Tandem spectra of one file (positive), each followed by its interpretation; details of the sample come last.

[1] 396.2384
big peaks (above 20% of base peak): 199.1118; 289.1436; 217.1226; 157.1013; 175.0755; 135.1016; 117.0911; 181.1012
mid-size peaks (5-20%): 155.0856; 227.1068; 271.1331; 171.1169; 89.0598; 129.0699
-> Ion C21H34NO6+, likely [M+NH4]+ of C21H30O6; structure open. RT = 520 s.
Annotated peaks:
- 117.0911: C6H13O2+
- 129.0699: C10H9+
- 135.1016: C6H15O3+
- 155.0856: C12H11+
- 157.1013: C12H13+
- 171.1169: C13H15+
- 175.0755: C11H11O2+
- 181.1012: C14H13+
- 199.1118: C14H15O+
- 217.1226: C14H17O2+

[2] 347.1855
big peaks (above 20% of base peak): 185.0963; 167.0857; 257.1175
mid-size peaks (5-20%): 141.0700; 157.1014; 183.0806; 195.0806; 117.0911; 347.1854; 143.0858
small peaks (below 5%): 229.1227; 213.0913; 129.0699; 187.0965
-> Composition C20H27O5+; not identified further. RT = 521 s.
Annotated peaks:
- 117.0911: C6H13O2+
- 129.0699: C10H9+
- 141.0700: C11H9+
- 143.0858: C11H11+
- 157.1014: C12H13+
- 167.0857: C13H11+
- 183.0806: C13H11O+
- 185.0963: C13H13O+
- 187.0965: C9H15O4+
- 213.0913: C14H13O2+
- 229.1227: C15H17O2+
- 257.1175: C16H17O3+
- 347.1854: C20H27O5+ (precursor)

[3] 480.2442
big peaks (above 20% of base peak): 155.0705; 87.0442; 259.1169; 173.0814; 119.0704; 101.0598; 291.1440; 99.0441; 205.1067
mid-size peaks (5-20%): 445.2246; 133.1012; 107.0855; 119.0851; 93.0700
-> Ion C21H38NO11+, likely [M+NH4]+ of C21H34O11; structure open. RT = 522 s.
Annotated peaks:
- 87.0442: C4H7O2+
- 93.0700: C7H9+
- 99.0441: C5H7O2+
- 101.0598: C5H9O2+
- 107.0855: C8H11+
- 119.0704: C5H11O3+
- 119.0851: C9H11+
- 133.1012: C10H13+
- 155.0705: C8H11O3+
- 173.0814: C8H13O4+
- 205.1067: C9H17O5+
- 291.1440: C13H23O7+

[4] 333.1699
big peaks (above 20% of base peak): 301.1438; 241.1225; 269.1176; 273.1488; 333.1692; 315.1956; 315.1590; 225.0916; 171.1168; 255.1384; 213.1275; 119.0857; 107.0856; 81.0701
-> Composition C19H25O5+; not identified further. RT = 524 s.
Annotated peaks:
- 81.0701: C6H9+
- 107.0856: C8H11+
- 119.0857: C9H11+
- 171.1168: C13H15+
- 213.1275: C15H17O+
- 241.1225: C16H17O2+
- 255.1384: C17H19O2+
- 269.1176: C17H17O3+
- 273.1488: C17H21O3+
- 301.1438: C18H21O4+
- 315.1590: C19H23O4+
- 333.1692: C19H25O5+ (precursor)

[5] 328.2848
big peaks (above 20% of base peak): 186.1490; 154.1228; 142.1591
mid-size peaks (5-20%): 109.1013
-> Best ion formula, uncertain: C19H38NO3+. RT = 525 s.
Annotated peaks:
- 109.1013: C8H13+
- 142.1591: C9H20N+
- 154.1228: C9H16NO+
- 186.1490: C10H20NO2+

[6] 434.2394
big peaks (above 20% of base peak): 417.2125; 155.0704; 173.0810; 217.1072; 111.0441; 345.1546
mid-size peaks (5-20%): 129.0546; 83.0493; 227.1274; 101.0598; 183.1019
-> Ion C20H36NO9+, likely [M+NH4]+ of C20H32O9; structure open. RT = 525 s.
Annotated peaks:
- 83.0493: C5H7O+
- 101.0598: C5H9O2+
- 111.0441: C6H7O2+
- 129.0546: C6H9O3+
- 155.0704: C8H11O3+
- 173.0810: C8H13O4+
- 183.1019: C10H15O3+
- 217.1072: C10H17O5+
- 227.1274: C12H19O4+
- 345.1546: C16H25O8+
- 417.2125: C20H33O9+
Structure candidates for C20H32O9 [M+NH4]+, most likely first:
- O=C1CCCCC(=O)OCCOCCOC(=O)CCCCC(=O)OCCCCO1 (in silico), p=15%
- something else, p=85%

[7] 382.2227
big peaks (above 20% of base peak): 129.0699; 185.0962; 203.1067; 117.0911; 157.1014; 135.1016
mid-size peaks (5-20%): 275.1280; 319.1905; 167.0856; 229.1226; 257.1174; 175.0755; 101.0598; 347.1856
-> Ion C20H32NO6+, likely [M+NH4]+ of C20H28O6; structure open. RT = 527 s.
Annotated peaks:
- 101.0598: C5H9O2+
- 117.0911: C6H13O2+
- 129.0699: C10H9+
- 135.1016: C6H15O3+
- 157.1014: C12H13+
- 167.0856: C13H11+
- 175.0755: C11H11O2+
- 185.0962: C13H13O+
- 203.1067: C13H15O2+
- 319.1905: C19H27O4+
- 347.1856: C20H27O5+

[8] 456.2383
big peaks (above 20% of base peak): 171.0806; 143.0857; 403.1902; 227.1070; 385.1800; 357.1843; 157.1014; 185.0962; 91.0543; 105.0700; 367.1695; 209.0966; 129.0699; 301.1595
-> Ion C26H34NO6+, likely [M+NH4]+ of C26H30O6; structure open. RT = 528 s.
Annotated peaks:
- 91.0543: C7H7+
- 105.0700: C8H9+
- 129.0699: C10H9+
- 143.0857: C11H11+
- 157.1014: C12H13+
- 171.0806: C12H11O+
- 185.0962: C13H13O+
- 209.0966: C15H13O+
- 227.1070: C15H15O2+
- 357.1843: C25H25O2+
- 367.1695: C26H23O2+
- 385.1800: C26H25O3+
- 403.1902: C26H27O4+

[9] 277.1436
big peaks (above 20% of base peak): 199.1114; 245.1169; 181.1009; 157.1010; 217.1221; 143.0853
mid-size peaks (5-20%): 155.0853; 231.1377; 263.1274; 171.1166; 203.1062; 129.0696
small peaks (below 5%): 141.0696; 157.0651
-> Composition C16H21O4+; not identified further. RT = 528 s.
Annotated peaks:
- 129.0696: C10H9+
- 141.0696: C11H9+
- 143.0853: C11H11+
- 155.0853: C12H11+
- 157.0651: C11H9O+
- 157.1010: C12H13+
- 171.1166: C13H15+
- 181.1009: C14H13+
- 199.1114: C14H15O+
- 203.1062: C13H15O2+
- 217.1221: C14H17O2+
- 231.1377: C15H19O2+
- 245.1169: C15H17O3+
- 263.1274: C15H19O4+

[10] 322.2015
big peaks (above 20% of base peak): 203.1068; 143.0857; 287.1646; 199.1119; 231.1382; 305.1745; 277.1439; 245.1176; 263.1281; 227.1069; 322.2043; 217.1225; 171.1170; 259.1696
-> Ion C18H28NO4+, likely [M+NH4]+ of C18H24O4; structure open. RT = 529 s.
Annotated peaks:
- 143.0857: C11H11+
- 171.1170: C13H15+
- 203.1068: C13H15O2+
- 217.1225: C14H17O2+
- 227.1069: C15H15O2+
- 231.1382: C15H19O2+
- 245.1176: C15H17O3+
- 259.1696: C17H23O2+
- 263.1281: C15H19O4+
- 277.1439: C16H21O4+
- 287.1646: C18H23O3+
- 305.1745: C18H25O4+
- 322.2043: C18H28NO4+ (precursor)

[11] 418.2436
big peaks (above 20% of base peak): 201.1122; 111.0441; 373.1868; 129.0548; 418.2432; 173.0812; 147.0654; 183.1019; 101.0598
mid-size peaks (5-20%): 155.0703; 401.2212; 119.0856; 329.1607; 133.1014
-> Composition C20H36NO8+; not identified further. RT = 531 s.
Annotated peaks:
- 101.0598: C5H9O2+
- 111.0441: C6H7O2+
- 119.0856: C9H11+
- 129.0548: C6H9O3+
- 133.1014: C10H13+
- 147.0654: C6H11O4+
- 155.0703: C8H11O3+
- 173.0812: C8H13O4+
- 183.1019: C10H15O3+
- 201.1122: C10H17O4+
- 329.1607: C16H25O7+
- 373.1868: C18H29O8+
- 418.2432: C20H36NO8+ (precursor)

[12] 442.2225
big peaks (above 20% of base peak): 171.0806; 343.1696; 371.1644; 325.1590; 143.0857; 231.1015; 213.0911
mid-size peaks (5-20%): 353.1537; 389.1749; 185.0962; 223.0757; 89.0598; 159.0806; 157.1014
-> Ion C25H32NO6+, likely [M+NH4]+ of C25H28O6; structure open. RT = 532 s.
Annotated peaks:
- 143.0857: C11H11+
- 157.1014: C12H13+
- 159.0806: C11H11O+
- 171.0806: C12H11O+
- 185.0962: C13H13O+
- 213.0911: C14H13O2+
- 223.0757: C15H11O2+
- 231.1015: C14H15O3+
- 325.1590: C24H21O+
- 343.1696: C24H23O2+
- 353.1537: C25H21O2+
- 371.1644: C25H23O3+
- 389.1749: C25H25O4+

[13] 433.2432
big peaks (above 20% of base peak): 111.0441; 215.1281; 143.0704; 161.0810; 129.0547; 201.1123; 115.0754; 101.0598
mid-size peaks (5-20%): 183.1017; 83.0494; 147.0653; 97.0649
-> Ion C21H37O9+, likely [M+H]+ of C21H36O9; structure open. RT = 533 s.
Annotated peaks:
- 83.0494: C5H7O+
- 97.0649: C6H9O+
- 101.0598: C5H9O2+
- 111.0441: C6H7O2+
- 115.0754: C6H11O2+
- 129.0547: C6H9O3+
- 143.0704: C7H11O3+
- 147.0653: C6H11O4+
- 161.0810: C7H13O4+
- 183.1017: C10H15O3+
- 201.1123: C10H17O4+
- 215.1281: C11H19O4+

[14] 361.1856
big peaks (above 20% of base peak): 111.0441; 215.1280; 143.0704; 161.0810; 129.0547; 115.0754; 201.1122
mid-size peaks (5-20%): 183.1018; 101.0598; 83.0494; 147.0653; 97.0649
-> Ion C17H29O8+, likely [M+H]+ of C17H28O8; structure open. RT = 533 s.
Annotated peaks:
- 83.0494: C5H7O+
- 97.0649: C6H9O+
- 101.0598: C5H9O2+
- 111.0441: C6H7O2+
- 115.0754: C6H11O2+
- 129.0547: C6H9O3+
- 143.0704: C7H11O3+
- 147.0653: C6H11O4+
- 161.0810: C7H13O4+
- 183.1018: C10H15O3+
- 201.1122: C10H17O4+
- 215.1280: C11H19O4+

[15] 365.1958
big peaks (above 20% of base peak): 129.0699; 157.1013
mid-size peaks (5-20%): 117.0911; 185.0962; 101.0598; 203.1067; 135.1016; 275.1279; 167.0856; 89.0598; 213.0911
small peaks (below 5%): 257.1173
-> Ion C20H29O6+, likely [M+H]+ of C20H28O6; structure open. RT = 534 s.
Annotated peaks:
- 89.0598: C4H9O2+
- 101.0598: C5H9O2+
- 117.0911: C6H13O2+
- 129.0699: C10H9+
- 135.1016: C6H15O3+
- 157.1013: C12H13+
- 167.0856: C13H11+
- 185.0962: C13H13O+
- 203.1067: C13H15O2+
- 275.1279: C16H19O4+

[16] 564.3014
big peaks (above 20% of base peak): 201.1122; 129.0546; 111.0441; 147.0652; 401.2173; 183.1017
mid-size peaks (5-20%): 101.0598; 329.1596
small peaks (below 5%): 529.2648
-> Ion C26H46NO12+, likely [M+NH4]+ of C26H42O12; structure open. Likely class: Carboxylic acids and derivatives. RT = 534 s.
Annotated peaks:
- 101.0598: C5H9O2+
- 111.0441: C6H7O2+
- 129.0546: C6H9O3+
- 147.0652: C6H11O4+
- 183.1017: C10H15O3+
- 201.1122: C10H17O4+
- 329.1596: C16H25O7+
- 401.2173: C20H33O8+
- 529.2648: C26H41O11+
Structure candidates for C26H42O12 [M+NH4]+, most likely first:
- O=C(O)CCCCC(=O)OCCCCOC(=O)CCCCC(=O)OCCCCOC(=O)CCCCC(=O)O (in silico), p=18%
- something else, p=82%

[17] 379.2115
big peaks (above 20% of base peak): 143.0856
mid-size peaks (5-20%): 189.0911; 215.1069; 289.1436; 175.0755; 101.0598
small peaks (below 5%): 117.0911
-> Ion C21H31O6+, likely [M+H]+ of C21H30O6; structure open. RT = 535 s.
Annotated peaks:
- 101.0598: C5H9O2+
- 117.0911: C6H13O2+
- 143.0856: C11H11+
- 175.0755: C11H11O2+
- 189.0911: C12H13O2+
- 215.1069: C14H15O2+
- 289.1436: C17H21O4+

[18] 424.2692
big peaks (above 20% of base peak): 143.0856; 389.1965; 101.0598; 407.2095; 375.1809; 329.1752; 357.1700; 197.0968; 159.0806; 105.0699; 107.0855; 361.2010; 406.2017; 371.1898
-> Composition C23H38NO6+; not identified further. RT = 535 s.
Annotated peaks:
- 101.0598: C5H9O2+
- 105.0699: C8H9+
- 107.0855: C8H11+
- 143.0856: C11H11+
- 159.0806: C11H11O+
- 197.0968: C14H13O+
- 329.1752: C20H25O4+
- 361.2010: C21H29O5+

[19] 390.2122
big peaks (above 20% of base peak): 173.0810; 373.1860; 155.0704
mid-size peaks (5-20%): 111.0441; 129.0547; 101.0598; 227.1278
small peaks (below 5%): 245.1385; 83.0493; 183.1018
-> Ion C18H32NO8+, likely [M+NH4]+ of C18H28O8; structure open. Likely class: Carboxylic acids and derivatives. RT = 536 s.
Annotated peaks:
- 83.0493: C5H7O+
- 101.0598: C5H9O2+
- 111.0441: C6H7O2+
- 129.0547: C6H9O3+
- 155.0704: C8H11O3+
- 173.0810: C8H13O4+
- 183.1018: C10H15O3+
- 227.1278: C12H19O4+
- 245.1385: C12H21O5+
- 373.1860: C18H29O8+
Structure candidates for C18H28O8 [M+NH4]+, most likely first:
- O=C1CCCCC(=O)OCCOC(=O)CCCCC(=O)OCCCCO1 (in silico), p=11%
- something else, p=89%

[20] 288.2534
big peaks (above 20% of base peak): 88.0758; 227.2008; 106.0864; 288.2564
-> [M+H]+, C16H33NO3, N(CCO)(CCO)C(=O)CCCCCCCCCCC, Lauryl diethanolamide [level 2] Branching and double-bond position are not determined by this spectrum. Compound class: Fatty Acyls. RT = 536 s.
Annotated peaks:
- 88.0758: C4H10NO+
- 106.0864: C4H12NO2+
- 227.2008: C14H27O2+
- 288.2564: C16H34NO3+ (precursor)

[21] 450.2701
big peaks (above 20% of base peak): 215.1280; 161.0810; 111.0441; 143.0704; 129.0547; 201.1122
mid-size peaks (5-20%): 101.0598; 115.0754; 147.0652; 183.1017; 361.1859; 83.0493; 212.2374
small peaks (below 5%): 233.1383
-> Ion C21H40NO9+, likely [M+NH4]+ of C21H36O9; structure open. RT = 539 s.
Annotated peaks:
- 83.0493: C5H7O+
- 101.0598: C5H9O2+
- 111.0441: C6H7O2+
- 115.0754: C6H11O2+
- 129.0547: C6H9O3+
- 143.0704: C7H11O3+
- 147.0652: C6H11O4+
- 161.0810: C7H13O4+
- 183.1017: C10H15O3+
- 201.1122: C10H17O4+
- 212.2374: C14H30N+
- 215.1280: C11H19O4+
- 233.1383: C11H21O5+
- 361.1859: C17H29O8+

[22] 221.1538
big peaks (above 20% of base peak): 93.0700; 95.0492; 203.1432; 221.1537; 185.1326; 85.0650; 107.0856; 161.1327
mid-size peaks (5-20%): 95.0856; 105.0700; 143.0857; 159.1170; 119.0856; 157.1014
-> Composition C14H21O2+; not identified further. RT = 541 s.
Annotated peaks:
- 85.0650: C5H9O+
- 93.0700: C7H9+
- 95.0492: C6H7O+
- 95.0856: C7H11+
- 105.0700: C8H9+
- 107.0856: C8H11+
- 119.0856: C9H11+
- 143.0857: C11H11+
- 157.1014: C12H13+
- 159.1170: C12H15+
- 161.1327: C12H17+
- 185.1326: C14H17+
- 203.1432: C14H19O+
- 221.1537: C14H21O2+ (precursor)

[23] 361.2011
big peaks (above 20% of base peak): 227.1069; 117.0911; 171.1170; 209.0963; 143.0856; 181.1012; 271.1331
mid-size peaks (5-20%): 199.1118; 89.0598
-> Composition C21H29O5+; not identified further. RT = 545 s.
Annotated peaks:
- 117.0911: C6H13O2+
- 143.0856: C11H11+
- 171.1170: C13H15+
- 181.1012: C14H13+
- 199.1118: C14H15O+
- 227.1069: C15H15O2+
- 271.1331: C17H19O3+

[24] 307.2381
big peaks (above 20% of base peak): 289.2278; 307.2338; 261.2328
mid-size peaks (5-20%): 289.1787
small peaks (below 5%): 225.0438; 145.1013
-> Unassigned. RT = 545 s

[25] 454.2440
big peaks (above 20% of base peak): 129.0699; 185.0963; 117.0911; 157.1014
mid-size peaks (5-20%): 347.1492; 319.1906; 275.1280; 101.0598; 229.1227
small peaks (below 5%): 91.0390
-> Ion C23H36NO8+, likely [M+NH4]+ of C23H32O8; structure open. RT = 550 s.
Annotated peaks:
- 91.0390: C3H7O3+
- 101.0598: C5H9O2+
- 117.0911: C6H13O2+
- 129.0699: C10H9+
- 157.1014: C12H13+
- 185.0963: C13H13O+
- 229.1227: C15H17O2+
- 275.1280: C16H19O4+
- 319.1906: C19H27O4+

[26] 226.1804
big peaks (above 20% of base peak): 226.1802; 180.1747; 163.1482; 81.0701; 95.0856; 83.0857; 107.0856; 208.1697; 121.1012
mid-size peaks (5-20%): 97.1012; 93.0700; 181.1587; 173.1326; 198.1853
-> Level 3: related to the [M+H-H2O]+ ion of Brassylic acid, O=C(O)CCCCCCCCCCCC(=O)O, with +HN -O (-0.9840 Da). (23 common, 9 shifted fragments) Ion formula C13H24NO2+. Probably O replaced by NH (such as acid to amide); the site is not known. The scaffold is a hypothesis. RT = 551 s.
Annotated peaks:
- 81.0701: C6H9+
- 83.0857: C6H11+
- 93.0700: C7H9+
- 95.0856: C7H11+
- 97.1012: C7H13+
- 107.0856: C8H11+
- 121.1012: C9H13+
- 163.1482: C12H19+
- 173.1326: C13H17+
- 180.1747: C12H22N+
- 181.1587: C12H21O+
- 208.1697: C13H22NO+
- 226.1802: C13H24NO2+ (precursor)

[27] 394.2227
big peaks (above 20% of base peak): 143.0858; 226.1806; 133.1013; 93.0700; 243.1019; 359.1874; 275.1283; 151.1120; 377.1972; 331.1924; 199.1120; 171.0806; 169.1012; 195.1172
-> Composition C21H32NO6+; not identified further. RT = 552 s.
Annotated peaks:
- 93.0700: C7H9+
- 133.1013: C10H13+
- 143.0858: C11H11+
- 151.1120: C10H15O+
- 169.1012: C13H13+
- 171.0806: C12H11O+
- 195.1172: C15H15+
- 199.1120: C14H15O+
- 226.1806: C13H24NO2+
- 275.1283: C16H19O4+
- 377.1972: C21H29O6+

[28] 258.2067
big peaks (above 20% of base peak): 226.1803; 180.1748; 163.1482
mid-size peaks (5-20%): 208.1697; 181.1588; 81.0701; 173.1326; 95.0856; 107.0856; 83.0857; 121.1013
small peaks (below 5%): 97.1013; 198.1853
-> Composition C14H28NO3+; not identified further. Likely class: Fatty Acyls. RT = 553 s.
Annotated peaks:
- 81.0701: C6H9+
- 83.0857: C6H11+
- 95.0856: C7H11+
- 97.1013: C7H13+
- 107.0856: C8H11+
- 121.1013: C9H13+
- 163.1482: C12H19+
- 173.1326: C13H17+
- 180.1748: C12H22N+
- 181.1588: C12H21O+
- 198.1853: C12H24NO+
- 208.1697: C13H22NO+
- 226.1803: C13H24NO2+

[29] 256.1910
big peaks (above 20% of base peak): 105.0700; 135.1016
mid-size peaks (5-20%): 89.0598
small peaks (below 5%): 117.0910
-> Ion C14H26NO3+, likely [M+NH4]+ of C14H22O3; structure open. Likely class: Benzene and substituted derivatives. RT = 553 s.
Annotated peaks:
- 105.0700: C8H9+
- 117.0910: C6H13O2+
- 135.1016: C6H15O3+
Structure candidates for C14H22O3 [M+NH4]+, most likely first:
- CCOCCOCCOC(C)c1ccccc1 (in silico), p=15%
- something else, p=85%

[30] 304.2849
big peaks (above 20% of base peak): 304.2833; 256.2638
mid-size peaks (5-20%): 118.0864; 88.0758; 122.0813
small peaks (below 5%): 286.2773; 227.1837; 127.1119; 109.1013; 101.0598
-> Composition C17H38NO3+; not identified further. RT = 554 s.
Annotated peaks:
- 88.0758: C4H10NO+
- 101.0598: C5H9O2+
- 109.1013: C8H13+
- 118.0864: C5H12NO2+
- 122.0813: C4H12NO3+
- 127.1119: C8H15O+
- 256.2638: C16H34NO+
- 304.2833: C17H38NO3+ (precursor)

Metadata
Source given for the study: environmental samples
Acquired on: Q Exactive
Preparation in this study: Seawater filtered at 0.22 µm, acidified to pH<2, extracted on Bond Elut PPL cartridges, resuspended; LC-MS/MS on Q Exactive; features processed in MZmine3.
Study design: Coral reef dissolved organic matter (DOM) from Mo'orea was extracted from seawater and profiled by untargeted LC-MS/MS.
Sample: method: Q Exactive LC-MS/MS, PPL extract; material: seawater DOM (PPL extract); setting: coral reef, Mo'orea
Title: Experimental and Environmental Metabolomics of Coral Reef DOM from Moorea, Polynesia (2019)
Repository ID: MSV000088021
